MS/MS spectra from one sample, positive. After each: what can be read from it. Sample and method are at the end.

Scan(title=1, prec_mz=510.3448, charge="1+", msms=[(144.102, 18), (236.149, 29), (492.332, 1000, "C28H46NO6+"), (493.334, 301), (494.339, 50), (510.343, 324, "C28H48NO7+ precursor")])
Ion formula C28H48NO7+; adduct and structure open. Likely class: Steroids and steroid derivatives. RT 1100 s.

Scan(title=2, prec_mz=486.3438, charge="1+", msms=[(147.118, 31, "C11H15+"), (150.092, 62, "C9H12NO+"), (155.012, 29), (313.274, 182, "C19H37O3+"), (314.277, 35), (468.332, 250, "C26H46NO6+"), (469.332, 76), (470.349, 81), (486.342, 1000, "C26H48NO7+ precursor")])
Tentative composition C26H48NO7+. RT 1109 s.

Scan(title=3, prec_mz=666.3362, charge="1+", msms=[(87.044, 15), (105.055, 16), (155.070, 1000, "C8H11O3+"), (156.074, 88), (173.081, 205, "C8H13O4+"), (174.083, 23), (191.092, 53, "C8H15O5+"), (241.107, 206, "C12H17O5+"), (242.111, 24), (259.118, 161, "C12H19O6+"), (260.121, 26), (277.127, 52, "C12H21O7+"), (327.145, 21), (345.154, 79, "C16H25O8+"), (363.164, 26), (431.194, 14), (666.328, 20, "C30H52NO15+ precursor")])
Likely formula C30H48O15 ([M+NH4]+, ion C30H52NO15+). Likely class: Carboxylic acids and derivatives. RT 1113 s.
Structure candidates for C30H48O15 [M+NH4]+, most likely first: 11% CCOC(=O)CC(C)OC(=O)CC(C)OC(=O)CC(C)OC(=O)CC(C)OC(=O)CC(C)OC(=O)CC(C)OC(=O)CC(C)O (in silico); 89% none of these

Scan(title=4, prec_mz=412.3074, charge="1+", msms=[(170.119, 17), (176.128, 1000, "C8H18NO3+"), (177.131, 110), (392.284, 23), (393.284, 16), (394.294, 444, "C23H40NO4+"), (395.299, 122), (412.306, 51, "C23H42NO5+ precursor")])
Tentative composition C23H42NO5+. RT 1120 s.

Scan(title=5, prec_mz=566.2831, charge="1+", msms=[(87.044, 25), (101.059, 43, "C5H9O2+"), (104.106, 13), (119.070, 41, "C5H11O3+"), (155.070, 1000, "C8H11O3+"), (156.074, 84), (173.081, 234, "C8H13O4+"), (174.084, 19), (184.073, 32), (187.096, 47, "C9H15O4+"), (191.092, 17), (205.108, 66, "C9H17O5+"), (241.107, 93, "C12H17O5+"), (242.111, 14), (259.118, 102, "C12H19O6+"), (273.133, 15), (291.143, 52, "C13H23O7+"), (345.156, 19)])
Likely formula C25H40O13 ([M+NH4]+, ion C25H44NO13+). Likely class: Carboxylic acids and derivatives. RT 1130 s.
Structure candidates for C25H40O13 [M+NH4]+, most likely first: 16% COC(=O)CC(C)OC(=O)CC(C)OC(=O)CC(C)OC(=O)CC(C)OC(=O)CC(C)OC(=O)CC(C)O (in silico); 84% none of these

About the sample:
Source given for the study: freshwater phytoplankton environmental sample
Mass spectrometer: impact
Method: C18 reversed-phase, ESI positive, Bruker Impact HD QTOF
Extract: 75% methanol in water
Material: plankton net biomass from pond surface water
Setting: eutrophic fishpond
Dataset: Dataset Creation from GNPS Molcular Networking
